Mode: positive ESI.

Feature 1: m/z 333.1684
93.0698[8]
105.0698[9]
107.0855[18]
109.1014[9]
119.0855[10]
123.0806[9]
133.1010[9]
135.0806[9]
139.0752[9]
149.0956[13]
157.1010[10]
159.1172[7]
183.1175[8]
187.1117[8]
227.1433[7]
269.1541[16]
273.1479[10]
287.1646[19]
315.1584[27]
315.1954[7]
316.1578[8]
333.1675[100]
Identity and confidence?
Tentative composition C19H25O5+. (p = 0.85). RT = 458 s.
Peak assignments: 333.1675 precursor; 315.1584 C19H23O4+ (H2O lost); 287.1646 C18H23O3+ (CH2O2 lost); 273.1479 C17H21O3+ (C2H4O2 lost); 269.1541 C18H21O2+ (CH2O2 + H2O lost); 227.1433 C16H19O+; 187.1117 C13H15O+; 183.1175 C14H15+; 159.1172 C12H15+; 157.1010 C12H13+; 149.0956 C10H13O+; 139.0752 C8H11O2+; 135.0806 C9H11O+; 133.1010 C10H13+; 123.0806 C8H11O+; 119.0855 C9H11+; 109.1014 C8H13+; 107.0855 C8H11+; 105.0698 C8H9+; 93.0698 C7H9+

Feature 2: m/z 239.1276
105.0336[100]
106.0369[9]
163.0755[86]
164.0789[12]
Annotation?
Likely formula C13H18O4 ([M+H]+, ion C13H19O4+). Class: Benzene and substituted derivatives. (p = 0.97). RT = 437 s.
Peak assignments: 163.0755 C10H11O2+ (C3H8O2 lost); 105.0336 C7H5O+

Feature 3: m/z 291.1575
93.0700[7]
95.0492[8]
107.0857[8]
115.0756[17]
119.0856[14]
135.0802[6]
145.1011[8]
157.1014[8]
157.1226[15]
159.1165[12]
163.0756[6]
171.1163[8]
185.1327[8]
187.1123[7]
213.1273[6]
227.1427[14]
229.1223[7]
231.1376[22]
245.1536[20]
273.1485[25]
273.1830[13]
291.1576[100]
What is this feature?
Tentative composition C17H23O4+. (p = 0.68). RT = 432 s.
Peak assignments: 291.1576 precursor; 273.1485 C17H21O3+ (H2O lost); 245.1536 C16H21O2+ (CH2O2 lost); 231.1376 C15H19O2+ (C2H4O2 lost); 229.1223 C15H17O2+ (C2H6O2 lost); 227.1427 C16H19O+ (CH2O2 + H2O lost); 213.1273 C15H17O+ (C2H6O3 lost); 187.1123 C13H15O+; 185.1327 C14H17+; 171.1163 C13H15+; 163.0756 C10H11O2+; 159.1165 C12H15+; 157.1226 C9H17O2+; 157.1014 C12H13+; 145.1011 C11H13+; 135.0802 C9H11O+; 119.0856 C9H11+; 115.0756 C6H11O2+; 107.0857 C8H11+; 95.0492 C6H7O+; 93.0700 C7H9+

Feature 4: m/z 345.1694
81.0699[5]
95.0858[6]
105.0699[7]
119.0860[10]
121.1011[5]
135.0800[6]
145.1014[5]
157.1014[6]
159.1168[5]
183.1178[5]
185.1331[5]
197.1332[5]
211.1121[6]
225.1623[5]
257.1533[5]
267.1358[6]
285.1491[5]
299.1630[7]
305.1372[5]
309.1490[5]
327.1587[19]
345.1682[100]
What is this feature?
Ion formula C20H25O5+; adduct and structure open. (p = 0.99). RT = 428 s.
Peak assignments: 345.1682 precursor; 327.1587 C20H23O4+ (H2O lost); 309.1490 C20H21O3+ (2 H2O lost); 305.1372 C17H21O5+ (C3H4 lost); 299.1630 C19H23O3+ (CH2O2 lost); 285.1491 C18H21O3+ (C2H4O2 lost); 257.1533 C17H21O2+ (C3H4O3 lost); 225.1623 C17H21+; 211.1121 C15H15O+; 197.1332 C15H17+; 185.1331 C14H17+; 183.1178 C14H15+; 159.1168 C12H15+; 157.1014 C12H13+; 145.1014 C11H13+; 135.0800 C9H11O+; 121.1011 C9H13+; 119.0860 C9H11+; 105.0699 C8H9+; 95.0858 C7H11+; 81.0699 C6H9+

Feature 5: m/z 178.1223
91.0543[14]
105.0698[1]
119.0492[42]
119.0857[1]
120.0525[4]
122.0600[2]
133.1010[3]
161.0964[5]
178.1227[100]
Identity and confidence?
Ion formula C11H16NO+; adduct and structure open. (p = 1.00). RT = 444 s.
Peak assignments: 178.1227 precursor; 161.0964 C11H13O+ (NH3 lost); 133.1010 C10H13+ (CH3NO lost); 122.0600 C7H8NO+ (C4H8 lost); 119.0492 C8H7O+ (C3H9N lost); 91.0543 C7H7+ (C4H9NO lost)

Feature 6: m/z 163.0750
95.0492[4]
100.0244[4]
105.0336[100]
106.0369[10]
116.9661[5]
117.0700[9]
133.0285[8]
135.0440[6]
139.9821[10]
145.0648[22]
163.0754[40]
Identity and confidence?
Ion formula C10H11O2+; adduct and structure open. (p = 1.00). RT = 427 s.
Peak assignments: 163.0754 precursor; 145.0648 C10H9O+ (H2O lost); 135.0440 C8H7O2+ (C2H4 lost); 133.0285 C8H5O2+ (C2H6 lost); 117.0700 C9H9+ (CH2O2 lost); 105.0336 C7H5O+ (C3H6O lost); 95.0492 C6H7O+ (C4H4O lost)

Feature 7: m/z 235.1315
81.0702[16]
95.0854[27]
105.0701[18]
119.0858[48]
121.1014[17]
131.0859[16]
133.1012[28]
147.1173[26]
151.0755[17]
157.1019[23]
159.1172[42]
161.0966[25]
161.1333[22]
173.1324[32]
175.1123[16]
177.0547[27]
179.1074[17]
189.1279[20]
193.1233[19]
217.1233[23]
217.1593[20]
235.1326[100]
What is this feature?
Ion formula C14H19O3+; adduct and structure open. (p = 1.00). RT = 440 s.
Peak assignments: 235.1326 precursor; 217.1233 C14H17O2+ (H2O lost); 193.1233 C12H17O2+ (C2H2O lost); 189.1279 C13H17O+ (CH2O2 lost); 179.1074 C11H15O2+ (C3H4O lost); 177.0547 C10H9O3+ (C4H10 lost); 175.1123 C12H15O+ (C2H4O2 lost); 173.1324 C13H17+ (CH2O3 lost); 161.1333 C12H17+ (C2H2O3 lost); 161.0966 C11H13O+ (C3H6O2 lost); 159.1172 C12H15+ (C2H4O3 lost); 157.1019 C12H13+ (C2H6O3 lost); 151.0755 C9H11O2+ (C5H8O lost); 147.1173 C11H15+ (C3H4O3 lost); 133.1012 C10H13+; 131.0859 C10H11+; 121.1014 C9H13+; 119.0858 C9H11+; 105.0701 C8H9+; 95.0854 C7H11+; 81.0702 C6H9+

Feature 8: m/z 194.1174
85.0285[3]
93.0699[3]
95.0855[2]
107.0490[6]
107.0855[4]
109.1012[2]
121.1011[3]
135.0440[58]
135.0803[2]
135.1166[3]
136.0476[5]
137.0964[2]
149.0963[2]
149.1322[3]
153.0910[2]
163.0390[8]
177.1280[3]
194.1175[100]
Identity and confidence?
Ion formula C11H16NO2+; adduct and structure open. (p = 0.99). RT = 443 s.
Peak assignments: 194.1175 precursor; 135.1166 C10H15+ (CHNO2 lost); 135.0440 C8H7O2+ (C3H9N lost); 121.1011 C9H13+ (C2H3NO2 lost); 107.0855 C8H11+ (C3H5NO2 lost); 107.0490 C7H7O+ (C4H9NO lost); 93.0699 C7H9+; 85.0285 C4H5O2+

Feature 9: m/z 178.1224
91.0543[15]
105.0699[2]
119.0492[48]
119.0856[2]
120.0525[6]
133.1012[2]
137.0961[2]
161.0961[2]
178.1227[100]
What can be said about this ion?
Ion formula C11H16NO+; adduct and structure open. (p = 1.00). RT = 433 s.
Peak assignments: 178.1227 precursor; 133.1012 C10H13+ (CH3NO lost); 119.0856 C9H11+ (C2H5NO lost); 119.0492 C8H7O+ (C3H9N lost); 91.0543 C7H7+ (C4H9NO lost)

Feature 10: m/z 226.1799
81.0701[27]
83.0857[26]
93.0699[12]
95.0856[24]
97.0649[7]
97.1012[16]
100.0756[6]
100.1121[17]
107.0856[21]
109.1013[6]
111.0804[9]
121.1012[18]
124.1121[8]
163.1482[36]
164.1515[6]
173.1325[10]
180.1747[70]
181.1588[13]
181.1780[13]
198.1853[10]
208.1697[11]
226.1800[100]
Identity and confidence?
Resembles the [M+H-H2O]+ spectrum of Brassylic acid (O=C(O)CCCCCCCCCCCC(=O)O, m/z 227.1642); the precursor differs by +HN -O. (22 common, 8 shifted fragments) Ion formula C13H24NO2+. The link is tentative. RT = 446 s.
Peak assignments: 226.1800 precursor; 208.1697 C13H22NO+ (H2O lost); 181.1588 C12H21O+ (CH3NO lost); 180.1747 C12H22N+ (CH2O2 lost); 173.1325 C13H17+ (2 H2O + NH3 lost); 163.1482 C12H19+ (CH5NO2 lost); 124.1121 C8H14N+; 121.1012 C9H13+; 111.0804 C7H11O+; 109.1013 C8H13+; 107.0856 C8H11+; 100.0756 C5H10NO+; 97.1012 C7H13+; 97.0649 C6H9O+; 95.0856 C7H11+; 93.0699 C7H9+; 83.0857 C6H11+; 81.0701 C6H9+

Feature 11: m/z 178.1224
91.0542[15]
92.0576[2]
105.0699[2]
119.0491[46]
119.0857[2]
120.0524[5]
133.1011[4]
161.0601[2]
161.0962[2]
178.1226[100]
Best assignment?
Ion formula C11H16NO+; adduct and structure open. (p = 1.00). RT = 456 s.
Peak assignments: 178.1226 precursor; 161.0962 C11H13O+ (NH3 lost); 133.1011 C10H13+ (CH3NO lost); 119.0857 C9H11+ (C2H5NO lost); 119.0491 C8H7O+ (C3H9N lost); 91.0542 C7H7+ (C4H9NO lost)

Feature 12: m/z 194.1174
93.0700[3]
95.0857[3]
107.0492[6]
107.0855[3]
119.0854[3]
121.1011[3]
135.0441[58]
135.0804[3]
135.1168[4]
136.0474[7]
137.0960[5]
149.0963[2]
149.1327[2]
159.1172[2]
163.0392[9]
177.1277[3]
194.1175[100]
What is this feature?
Ion formula C11H16NO2+; adduct and structure open. (p = 0.99). RT = 438 s.
Peak assignments: 194.1175 precursor; 137.0960 C9H13O+ (C2H3NO lost); 135.1168 C10H15+ (CHNO2 lost); 135.0804 C9H11O+ (C2H5NO lost); 135.0441 C8H7O2+ (C3H9N lost); 121.1011 C9H13+ (C2H3NO2 lost); 119.0854 C9H11+ (C2H5NO2 lost); 107.0855 C8H11+ (C3H5NO2 lost); 107.0492 C7H7O+ (C4H9NO lost); 95.0857 C7H11+ (C4H5NO2 lost); 93.0700 C7H9+

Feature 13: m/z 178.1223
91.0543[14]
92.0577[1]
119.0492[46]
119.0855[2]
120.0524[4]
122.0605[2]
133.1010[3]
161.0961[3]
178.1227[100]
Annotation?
Ion formula C11H16NO+; adduct and structure open. (p = 1.00). RT = 439 s.
Peak assignments: 178.1227 precursor; 161.0961 C11H13O+ (NH3 lost); 133.1010 C10H13+ (CH3NO lost); 119.0492 C8H7O+ (C3H9N lost); 91.0543 C7H7+ (C4H9NO lost)

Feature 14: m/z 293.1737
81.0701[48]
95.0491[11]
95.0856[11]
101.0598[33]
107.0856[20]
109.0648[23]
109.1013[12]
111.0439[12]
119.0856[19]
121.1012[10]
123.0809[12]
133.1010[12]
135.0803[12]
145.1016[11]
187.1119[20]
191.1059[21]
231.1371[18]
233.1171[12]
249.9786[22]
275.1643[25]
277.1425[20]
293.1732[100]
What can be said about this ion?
Likely formula C17H24O4 ([M+H]+, ion C17H25O4+). (p = 0.83). RT = 444 s.
Peak assignments: 293.1732 precursor; 277.1425 C16H21O4+ (CH4 lost); 275.1643 C17H23O3+ (H2O lost); 233.1171 C14H17O3+ (C3H8O lost); 231.1371 C15H19O2+ (C2H6O2 lost); 191.1059 C12H15O2+; 187.1119 C13H15O+; 145.1016 C11H13+; 135.0803 C9H11O+; 133.1010 C10H13+; 123.0809 C8H11O+; 121.1012 C9H13+; 119.0856 C9H11+; 111.0439 C6H7O2+; 109.1013 C8H13+; 109.0648 C7H9O+; 107.0856 C8H11+; 101.0598 C5H9O2+; 95.0856 C7H11+; 95.0491 C6H7O+; 81.0701 C6H9+

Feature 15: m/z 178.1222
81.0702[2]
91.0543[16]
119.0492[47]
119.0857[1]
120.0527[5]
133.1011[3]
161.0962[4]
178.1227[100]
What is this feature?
Ion formula C11H16NO+; adduct and structure open. (p = 1.00). RT = 450 s.
Peak assignments: 178.1227 precursor; 161.0962 C11H13O+ (NH3 lost); 133.1011 C10H13+ (CH3NO lost); 119.0492 C8H7O+ (C3H9N lost); 91.0543 C7H7+ (C4H9NO lost)

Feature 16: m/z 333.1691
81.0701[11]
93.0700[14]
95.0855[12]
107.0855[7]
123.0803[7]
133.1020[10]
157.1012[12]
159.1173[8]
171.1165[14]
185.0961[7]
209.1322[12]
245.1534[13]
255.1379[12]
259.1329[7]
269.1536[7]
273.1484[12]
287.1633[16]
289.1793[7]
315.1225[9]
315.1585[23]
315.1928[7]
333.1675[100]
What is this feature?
Ion formula C19H25O5+; adduct and structure open. (p = 0.97). RT = 431 s.
Peak assignments: 333.1675 precursor; 315.1585 C19H23O4+ (H2O lost); 289.1793 C18H25O3+ (CO2 lost); 287.1633 C18H23O3+ (CH2O2 lost); 273.1484 C17H21O3+ (C2H4O2 lost); 269.1536 C18H21O2+ (CH2O2 + H2O lost); 259.1329 C16H19O3+ (C3H6O2 lost); 255.1379 C17H19O2+ (C2H6O3 lost); 245.1534 C16H21O2+ (C3H4O3 lost); 209.1322 C16H17+; 185.0961 C13H13O+; 171.1165 C13H15+; 159.1173 C12H15+; 157.1012 C12H13+; 133.1020 C10H13+; 123.0803 C8H11O+; 107.0855 C8H11+; 95.0855 C7H11+; 93.0700 C7H9+; 81.0701 C6H9+

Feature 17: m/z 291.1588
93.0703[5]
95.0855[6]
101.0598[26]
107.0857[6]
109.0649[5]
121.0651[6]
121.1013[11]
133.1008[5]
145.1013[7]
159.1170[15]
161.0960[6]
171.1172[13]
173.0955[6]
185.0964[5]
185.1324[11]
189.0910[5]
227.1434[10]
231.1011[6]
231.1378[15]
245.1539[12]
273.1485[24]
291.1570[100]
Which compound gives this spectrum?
Ion formula C17H23O4+; adduct and structure open. (p = 0.99). RT = 427 s.
Peak assignments: 291.1570 precursor; 273.1485 C17H21O3+ (H2O lost); 245.1539 C16H21O2+ (CH2O2 lost); 231.1378 C15H19O2+ (C2H4O2 lost); 231.1011 C14H15O3+ (C3H8O lost); 227.1434 C16H19O+ (CH2O2 + H2O lost); 189.0910 C12H13O2+; 185.1324 C14H17+; 185.0964 C13H13O+; 173.0955 C12H13O+; 171.1172 C13H15+; 161.0960 C11H13O+; 159.1170 C12H15+; 145.1013 C11H13+; 133.1008 C10H13+; 121.1013 C9H13+; 121.0651 C8H9O+; 109.0649 C7H9O+; 107.0857 C8H11+; 101.0598 C5H9O2+; 95.0855 C7H11+; 93.0703 C7H9+

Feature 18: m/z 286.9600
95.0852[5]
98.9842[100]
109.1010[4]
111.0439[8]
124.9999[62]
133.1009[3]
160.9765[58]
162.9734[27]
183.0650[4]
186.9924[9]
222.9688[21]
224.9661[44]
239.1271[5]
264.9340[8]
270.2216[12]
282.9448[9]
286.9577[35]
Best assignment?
Unassigned. RT = 446 s

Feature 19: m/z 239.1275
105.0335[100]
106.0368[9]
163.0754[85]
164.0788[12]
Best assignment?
Likely formula C13H18O4 ([M+H]+, ion C13H19O4+). Class: Benzene and substituted derivatives. (p = 0.97). RT = 443 s.
Peak assignments: 163.0754 C10H11O2+ (C3H8O2 lost); 105.0335 C7H5O+

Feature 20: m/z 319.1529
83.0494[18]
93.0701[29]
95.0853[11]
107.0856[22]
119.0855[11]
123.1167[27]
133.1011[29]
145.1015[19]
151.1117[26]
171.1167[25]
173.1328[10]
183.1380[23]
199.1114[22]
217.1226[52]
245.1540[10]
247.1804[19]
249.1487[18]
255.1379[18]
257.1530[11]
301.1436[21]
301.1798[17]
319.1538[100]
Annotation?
Ion formula C18H23O5+; adduct and structure open. (p = 0.92). RT = 438 s.
Peak assignments: 319.1538 precursor; 301.1436 C18H21O4+ (H2O lost); 257.1530 C17H21O2+ (CH2O3 lost); 255.1379 C17H19O2+ (CH2O2 + H2O lost); 249.1487 C15H21O3+ (C3H2O2 lost); 245.1540 C16H21O2+ (C2H2O3 lost); 217.1226 C14H17O2+; 199.1114 C14H15O+; 183.1380 C11H19O2+; 173.1328 C13H17+; 171.1167 C13H15+; 151.1117 C10H15O+; 145.1015 C11H13+; 133.1011 C10H13+; 123.1167 C9H15+; 119.0855 C9H11+; 107.0856 C8H11+; 95.0853 C7H11+; 93.0701 C7H9+; 83.0494 C5H7O+

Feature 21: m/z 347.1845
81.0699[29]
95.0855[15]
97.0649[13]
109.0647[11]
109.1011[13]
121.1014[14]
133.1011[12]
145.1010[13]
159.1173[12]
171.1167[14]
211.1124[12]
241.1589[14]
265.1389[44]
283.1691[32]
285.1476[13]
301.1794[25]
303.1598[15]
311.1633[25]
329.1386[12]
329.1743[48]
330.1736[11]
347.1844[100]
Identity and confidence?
Ion formula C20H27O5+; adduct and structure open. (p = 0.99). RT = 452 s.
Peak assignments: 347.1844 precursor; 329.1743 C20H25O4+ (H2O lost); 311.1633 C20H23O3+ (2 H2O lost); 303.1598 C18H23O4+ (C2H4O lost); 301.1794 C19H25O3+ (CH2O2 lost); 285.1476 C18H21O3+ (C2H6O2 lost); 283.1691 C19H23O2+ (CH2O2 + H2O lost); 241.1589 C17H21O+; 211.1124 C15H15O+; 171.1167 C13H15+; 159.1173 C12H15+; 145.1010 C11H13+; 133.1011 C10H13+; 121.1014 C9H13+; 109.1011 C8H13+; 109.0647 C7H9O+; 97.0649 C6H9O+; 95.0855 C7H11+; 81.0699 C6H9+

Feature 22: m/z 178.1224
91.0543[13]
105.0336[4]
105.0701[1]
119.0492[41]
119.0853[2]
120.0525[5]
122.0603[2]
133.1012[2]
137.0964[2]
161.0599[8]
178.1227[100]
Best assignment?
Ion formula C11H16NO+; adduct and structure open. (p = 1.00). RT = 427 s.
Peak assignments: 178.1227 precursor; 137.0964 C9H13O+ (C2H3N lost); 133.1012 C10H13+ (CH3NO lost); 122.0603 C7H8NO+ (C4H8 lost); 119.0853 C9H11+ (C2H5NO lost); 119.0492 C8H7O+ (C3H9N lost); 105.0336 C7H5O+ (C4H11N lost); 91.0543 C7H7+ (C4H9NO lost)

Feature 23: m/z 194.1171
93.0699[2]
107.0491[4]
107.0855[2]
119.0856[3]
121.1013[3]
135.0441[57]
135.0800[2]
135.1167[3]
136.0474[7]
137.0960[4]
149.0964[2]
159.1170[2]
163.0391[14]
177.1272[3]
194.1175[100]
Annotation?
Ion formula C11H16NO2+; adduct and structure open. (p = 0.99). RT = 432 s.
Peak assignments: 194.1175 precursor; 137.0960 C9H13O+ (C2H3NO lost); 135.1167 C10H15+ (CHNO2 lost); 135.0441 C8H7O2+ (C3H9N lost); 121.1013 C9H13+ (C2H3NO2 lost); 119.0856 C9H11+ (C2H5NO2 lost); 107.0855 C8H11+ (C3H5NO2 lost); 107.0491 C7H7O+ (C4H9NO lost); 93.0699 C7H9+

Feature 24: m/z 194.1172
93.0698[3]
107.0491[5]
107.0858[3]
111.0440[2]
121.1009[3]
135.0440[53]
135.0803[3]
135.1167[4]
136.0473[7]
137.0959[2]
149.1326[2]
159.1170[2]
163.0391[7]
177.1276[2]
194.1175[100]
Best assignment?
Ion formula C11H16NO2+; adduct and structure open. (p = 0.99). RT = 450 s.
Peak assignments: 194.1175 precursor; 137.0959 C9H13O+ (C2H3NO lost); 135.1167 C10H15+ (CHNO2 lost); 135.0803 C9H11O+ (C2H5NO lost); 135.0440 C8H7O2+ (C3H9N lost); 121.1009 C9H13+ (C2H3NO2 lost); 107.0858 C8H11+ (C3H5NO2 lost); 107.0491 C7H7O+ (C4H9NO lost); 93.0698 C7H9+

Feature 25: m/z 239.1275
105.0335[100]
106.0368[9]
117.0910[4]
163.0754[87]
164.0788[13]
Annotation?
Likely formula C13H18O4 ([M+H]+, ion C13H19O4+). Class: Benzene and substituted derivatives. (p = 0.97). RT = 453 s.
Peak assignments: 163.0754 C10H11O2+ (C3H8O2 lost); 117.0910 C6H13O2+; 105.0335 C7H5O+

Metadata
Source given for the study: environmental samples
Instrument: Q Exactive
Preparation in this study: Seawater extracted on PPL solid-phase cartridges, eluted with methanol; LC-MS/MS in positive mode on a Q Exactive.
Method: positive mode
Extract: PPL solid-phase extraction
Material: seawater dissolved organic matter
Study: Marine DOM Hawaii K-Bay Survey
